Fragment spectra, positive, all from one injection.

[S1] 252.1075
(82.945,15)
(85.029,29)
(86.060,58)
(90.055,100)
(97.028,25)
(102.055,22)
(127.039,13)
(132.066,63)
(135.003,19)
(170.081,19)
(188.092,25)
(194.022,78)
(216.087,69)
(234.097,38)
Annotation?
Ion C9H18NO7+, likely [M+H]+ of C9H17NO7; structure open. Estimated probability 0.97. tR 0.3 min.
Ranked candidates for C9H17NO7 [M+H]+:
- 10% CC(NC(C=O)C(O)C(O)C(O)CO)C(=O)O
- 6% N-(1-deoxy-fructopyranos-1-yl)-alanine betaine, CC(NCC1(O)OCC(O)C(O)C1O)C(=O)O
- 5% N-(1-Deoxy-1-fructosyl)alanine, CC(NCC1(O)OC(CO)C(O)C1O)C(=O)O
- 79% other
Assigned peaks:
- 85.029 C4H5O2+
- 86.060 C4H8NO+
- 90.055 C3H8NO2+
- 97.028 C5H5O2+
- 102.055 C4H8NO2+
- 127.039 C6H7O3+
- 132.066 C5H10NO3+
- 170.081 C8H12NO3+ (CH6O4 lost)
- 188.092 C8H14NO4+ (CH2O2 + H2O lost)
- 216.087 C9H14NO5+ (2 H2O lost)
- 234.097 C9H16NO6+ (H2O lost)

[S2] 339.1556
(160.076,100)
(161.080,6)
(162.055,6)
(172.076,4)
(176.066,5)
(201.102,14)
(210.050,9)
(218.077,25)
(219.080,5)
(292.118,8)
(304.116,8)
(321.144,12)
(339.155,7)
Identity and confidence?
Ion C16H23N2O6+, likely [M+H]+ of C16H22N2O6; structure open. Estimated probability 0.96. tR 0.5 min.
Ranked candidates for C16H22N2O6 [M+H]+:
- 11% Oc1ccc2[nH]cc(CCNCC3(O)OCC(O)C(O)C3O)c2c1
- 4% OCC1OC(O)C(NCCc2c[nH]c3ccc(O)cc23)C(O)C1O (in silico)
- 4% OCC1OC(NCCc2c[nH]c3ccc(O)cc23)C(O)C(O)C1O (in silico)
- 81% other
Assigned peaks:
- 160.076 C10H10NO+
- 162.055 C9H8NO2+
- 172.076 C11H10NO+
- 201.102 C12H13N2O+
- 292.118 C15H18NO5+ (CH5NO lost)
- 321.144 C16H21N2O5+ (H2O lost)
- 339.155 C16H23N2O6+ precursor

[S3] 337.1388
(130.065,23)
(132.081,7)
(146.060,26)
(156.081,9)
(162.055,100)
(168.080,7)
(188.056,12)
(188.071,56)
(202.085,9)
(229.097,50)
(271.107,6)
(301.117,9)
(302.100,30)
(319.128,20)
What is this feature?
Ion C16H21N2O6+, likely [M+H]+ of C16H20N2O6; structure open. Estimated probability 0.94. tR 0.9 min.
Assigned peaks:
- 130.065 C9H8N+
- 132.081 C9H10N+
- 146.060 C9H8NO+
- 156.081 C11H10N+
- 162.055 C9H8NO2+
- 168.080 C12H10N+
- 188.056 C7H10NO5+
- 188.071 C11H10NO2+
- 202.085 C12H12NO2+
- 229.097 C13H13N2O2+
- 301.117 C16H17N2O4+ (2 H2O lost)
- 319.128 C16H19N2O5+ (H2O lost)

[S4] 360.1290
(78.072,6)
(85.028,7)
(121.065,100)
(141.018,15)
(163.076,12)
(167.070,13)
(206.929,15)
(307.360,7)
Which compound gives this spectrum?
Ion C15H22NO9+, likely [M+NH4]+ of C15H18O9; structure open. Class: Organooxygen compounds. Estimated probability 0.97. tR 1.7 min.
Assigned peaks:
- 85.028 C4H5O2+
- 121.065 C8H9O+
- 141.018 C6H5O4+
- 167.070 C9H11O3+

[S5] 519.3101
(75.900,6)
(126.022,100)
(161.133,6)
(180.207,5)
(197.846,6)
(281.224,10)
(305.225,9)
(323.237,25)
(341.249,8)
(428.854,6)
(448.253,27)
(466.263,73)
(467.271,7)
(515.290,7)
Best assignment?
Ion C25H47N2O7S+, likely [M+NH4]+ of C25H43NO7S; structure open. Class: Steroids and steroid derivatives. Estimated probability 0.91. tR 3.4 min.
Ranked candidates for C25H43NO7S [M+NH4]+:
- 15% CC(CC(=O)NCCS(=O)(=O)O)C1CCC2C3C(O)C(O)C4CC(O)CCC4(C)C3CCC12C (in silico)
- 5% CC(CC(=O)NCCS(=O)(=O)O)C1CCC2C3C(O)CC4CC(O)CCC4(C)C3CC(O)C12C
- 80% other
Assigned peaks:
- 126.022 C2H8NO3S+
- 161.133 C12H17+
- 341.249 C23H33O2+
- 448.253 C25H38NO4S+ (H9NO3 lost)
- 466.263 C25H40NO5S+ (2 H2O + NH3 lost)

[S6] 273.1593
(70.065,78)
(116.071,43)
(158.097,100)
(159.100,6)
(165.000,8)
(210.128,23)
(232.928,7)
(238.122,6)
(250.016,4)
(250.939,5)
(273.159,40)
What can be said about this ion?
Best ion formula, uncertain: C16H21N2O2+. Estimated probability 0.64. tR 3.7 min.
Assigned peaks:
- 70.065 C4H8N+
- 116.071 C5H10NO2+
- 158.097 C11H12N+
- 210.128 C15H16N+ (CH5NO2 lost)
- 238.122 C16H16NO+ (H2O + NH3 lost)
- 273.159 C16H21N2O2+ precursor

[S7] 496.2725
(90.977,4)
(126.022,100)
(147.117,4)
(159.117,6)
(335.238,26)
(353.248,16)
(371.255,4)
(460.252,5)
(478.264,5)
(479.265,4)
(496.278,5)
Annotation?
Level 3: related to the [M+H-H2O]+ ion of taurohyocholic acid, CC(CCC(=O)NCCS(=O)(=O)O)C1CCC2C3C(O)C(O)C4CC(O)CCC4(C)C3CCC12C, with -H2 (-2.0157 Da). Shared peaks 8, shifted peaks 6. Ion formula C26H42NO6S+. The scaffold is a hypothesis. tR 3.8 min.
Assigned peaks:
- 126.022 C2H8NO3S+
- 147.117 C11H15+
- 159.117 C12H15+
- 335.238 C24H31O+
- 353.248 C24H33O2+
- 460.252 C26H38NO4S+ (2 H2O lost)
- 478.264 C26H40NO5S+ (H2O lost)
- 496.278 C26H42NO6S+ precursor

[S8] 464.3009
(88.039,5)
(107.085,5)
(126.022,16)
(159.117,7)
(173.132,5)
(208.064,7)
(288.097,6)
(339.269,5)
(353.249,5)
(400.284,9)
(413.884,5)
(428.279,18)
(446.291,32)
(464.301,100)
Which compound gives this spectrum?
The ion is C26H42NO6+. Estimated probability 0.90. tR 3.9 min.
Ranked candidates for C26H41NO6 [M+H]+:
- 32% 7-oxo-glycodeoxycholate, CC(CCC(=O)NCC(=O)O)C1CCC2C3C(=O)CC4CC(O)CCC4(C)C3CC(O)C12C
- 68% other
Assigned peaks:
- 88.039 C3H6NO2+
- 107.085 C8H11+
- 159.117 C12H15+
- 173.132 C13H17+
- 339.269 C24H35O+
- 400.284 C25H38NO3+ (CH2O2 + H2O lost)
- 428.279 C26H38NO4+ (2 H2O lost)
- 446.291 C26H40NO5+ (H2O lost)
- 464.301 C26H42NO6+ precursor

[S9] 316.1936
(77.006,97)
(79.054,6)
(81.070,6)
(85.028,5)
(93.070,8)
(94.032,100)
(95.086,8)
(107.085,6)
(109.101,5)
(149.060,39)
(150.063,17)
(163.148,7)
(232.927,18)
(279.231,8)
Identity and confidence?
The ion is C16H30NO3S+. Estimated probability 0.92. tR 4.3 min.
Assigned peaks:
- 77.006 C2H5OS+
- 79.054 C6H7+
- 81.070 C6H9+
- 85.028 C4H5O2+
- 93.070 C7H9+
- 94.032 C2H8NOS+
- 95.086 C7H11+
- 107.085 C8H11+
- 109.101 C8H13+
- 149.060 C9H9O2+
- 163.148 C12H19+

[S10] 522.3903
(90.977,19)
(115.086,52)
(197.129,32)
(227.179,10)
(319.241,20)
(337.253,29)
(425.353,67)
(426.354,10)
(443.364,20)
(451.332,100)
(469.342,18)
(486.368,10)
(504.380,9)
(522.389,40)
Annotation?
Ion C29H52N3O5+, likely [M+H]+ of C29H51N3O5; structure open. Estimated probability 0.93. tR 4.4 min.
Ranked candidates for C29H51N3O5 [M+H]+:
- 16% CC(CCC(=O)NCCCCNC(N)=O)C1CCC2C3C(O)C(O)C4CC(O)CCC4(C)C3CCC12C
- 4% CC(CCC(=O)NCCCCNC(N)=O)C1C(O)CC2C3C(O)CC4CC(O)CCC4(C)C3CCC21C (in silico)
- 80% other
Assigned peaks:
- 115.086 C5H11N2O+
- 197.129 C10H17N2O2+
- 227.179 C17H23+
- 425.353 C28H45N2O+ (CH7NO4 lost)
- 443.364 C28H47N2O2+ (CH5NO3 lost)
- 451.332 C29H43N2O2+ (H9NO3 lost)
- 469.342 C29H45N2O3+ (2 H2O + NH3 lost)
- 486.368 C29H48N3O3+ (2 H2O lost)
- 504.380 C29H50N3O4+ (H2O lost)
- 522.389 C29H52N3O5+ precursor

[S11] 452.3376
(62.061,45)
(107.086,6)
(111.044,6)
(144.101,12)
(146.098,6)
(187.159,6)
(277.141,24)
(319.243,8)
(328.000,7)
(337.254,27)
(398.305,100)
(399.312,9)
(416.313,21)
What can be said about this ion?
Ion C26H46NO5+, likely [M+H]+ of C26H45NO5; structure open. Class: Steroids and steroid derivatives. Estimated probability 0.90. tR 4.4 min.
Assigned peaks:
- 62.061 C2H8NO+
- 107.086 C8H11+
- 111.044 C6H7O2+
- 144.101 C7H14NO2+
- 319.243 C24H31+
- 337.254 C24H33O+
- 398.305 C26H40NO2+ (3 H2O lost)

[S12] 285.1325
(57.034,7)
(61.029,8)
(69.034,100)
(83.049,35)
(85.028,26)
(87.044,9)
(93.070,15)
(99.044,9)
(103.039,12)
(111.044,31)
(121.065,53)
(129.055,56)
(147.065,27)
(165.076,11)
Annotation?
Ion C14H21O6+, likely [M+H]+ of C14H20O6; structure open. Estimated probability 0.99. tR 5.1 min.
Ranked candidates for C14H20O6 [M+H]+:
- 11% Cc1ccc(C2OCC(O)C(C(O)C(O)CO)O2)cc1
- 9% Cc1ccc(C2OC(CO)C(O)C(C(O)CO)O2)cc1
- 6% OCC(O)C1OCc2ccccc2COC1C(O)CO
- 74% other
Assigned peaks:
- 57.034 C3H5O+
- 61.029 C2H5O2+
- 69.034 C4H5O+
- 83.049 C5H7O+
- 85.028 C4H5O2+
- 87.044 C4H7O2+
- 93.070 C7H9+
- 99.044 C5H7O2+
- 103.039 C4H7O3+
- 111.044 C6H7O2+
- 121.065 C8H9O+
- 129.055 C6H9O3+
- 147.065 C6H11O4+
- 165.076 C6H13O5+

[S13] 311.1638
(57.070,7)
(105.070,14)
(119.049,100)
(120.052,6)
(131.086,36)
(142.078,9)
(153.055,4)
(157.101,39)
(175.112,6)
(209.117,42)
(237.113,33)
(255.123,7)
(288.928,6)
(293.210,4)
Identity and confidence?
Best ion formula, uncertain: C20H23O3+. Estimated probability 0.82. tR 5.2 min.
Assigned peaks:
- 57.070 C4H9+
- 105.070 C8H9+
- 119.049 C8H7O+
- 131.086 C10H11+
- 153.055 C8H9O3+
- 157.101 C12H13+
- 175.112 C12H15O+
- 209.117 C12H17O3+

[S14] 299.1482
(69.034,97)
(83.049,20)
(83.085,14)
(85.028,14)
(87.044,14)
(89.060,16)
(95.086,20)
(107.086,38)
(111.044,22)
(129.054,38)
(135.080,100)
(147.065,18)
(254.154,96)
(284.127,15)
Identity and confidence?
Ion C15H23O6+, likely [M+H]+ of C15H22O6; structure open. Estimated probability 0.90. tR 5.6 min.
Ranked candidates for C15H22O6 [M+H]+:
- 14% Cc1ccc(C2OCC(O)C(C(O)C(O)CO)O2)cc1C
- 11% Cc1ccc(C2OC(CO)C(O)C(C(O)CO)O2)cc1C
- 5% Cc1ccc(C2OCC(O)C(C(O)C(O)CO)O2)c(C)c1
- 70% other
Assigned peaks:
- 69.034 C4H5O+
- 83.049 C5H7O+
- 83.085 C6H11+
- 85.028 C4H5O2+
- 87.044 C4H7O2+
- 89.060 C4H9O2+
- 95.086 C7H11+
- 107.086 C8H11+
- 111.044 C6H7O2+
- 129.054 C6H9O3+
- 135.080 C9H11O+
- 147.065 C6H11O4+

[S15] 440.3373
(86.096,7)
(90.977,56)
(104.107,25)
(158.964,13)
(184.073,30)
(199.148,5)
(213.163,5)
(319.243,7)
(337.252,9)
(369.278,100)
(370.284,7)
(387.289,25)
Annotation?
The ion is C25H46NO5+. Estimated probability 1.00. tR 5.7 min.
Assigned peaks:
- 184.073 C9H12O4+•
- 199.148 C15H19+
- 213.163 C16H21+
- 337.252 C24H33O+
- 369.278 C25H37O2+ (H9NO3 lost)
- 387.289 C25H39O3+ (2 H2O + NH3 lost)

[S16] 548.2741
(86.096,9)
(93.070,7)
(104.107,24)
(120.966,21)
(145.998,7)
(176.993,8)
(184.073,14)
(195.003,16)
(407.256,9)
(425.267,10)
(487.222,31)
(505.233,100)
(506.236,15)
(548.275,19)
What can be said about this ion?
The ion is C27H44NNaO7P+. Estimated probability 0.96. tR 6.0 min.
Assigned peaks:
- 86.096 C5H12N+
- 93.070 C7H9+
- 104.107 C5H14NO+
- 145.998 C2H6NNaO3P+
- 176.993 C3H7NaO5P+
- 195.003 C3H9NaO6P+
- 407.256 C25H36NaO3+
- 487.222 C25H37NaO6P+ (C2H7NO lost)
- 505.233 C25H39NaO7P+ (C2H5N lost)
- 548.275 C27H44NNaO7P+ precursor

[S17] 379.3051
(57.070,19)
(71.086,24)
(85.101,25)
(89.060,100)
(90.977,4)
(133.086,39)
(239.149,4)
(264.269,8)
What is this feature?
The ion is C20H43O6+. Estimated probability 1.00. tR 6.4 min.
Assigned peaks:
- 57.070 C4H9+
- 71.086 C5H11+
- 85.101 C6H13+
- 89.060 C4H9O2+
- 133.086 C6H13O3+
- 239.149 C10H23O6+

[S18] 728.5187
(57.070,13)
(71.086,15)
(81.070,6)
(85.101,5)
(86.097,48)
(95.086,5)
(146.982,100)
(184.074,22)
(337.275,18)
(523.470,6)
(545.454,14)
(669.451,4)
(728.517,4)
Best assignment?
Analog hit: PC 34:1 | [M+Na]+ | delta -54.0470 | -C4H6. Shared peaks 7, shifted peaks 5. Ion C38H76NNaO8P+, neutral C38H76NO8P. The scaffold is a hypothesis. tR 7.9 min.
Assigned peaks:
- 57.070 C4H9+
- 71.086 C5H11+
- 81.070 C6H9+
- 86.097 C5H12N+
- 95.086 C7H11+
- 146.982 C2H5NaO4P+
- 523.470 C31H64NaO4+
- 545.454 C33H62NaO4+
- 728.517 C38H76NNaO8P+ precursor
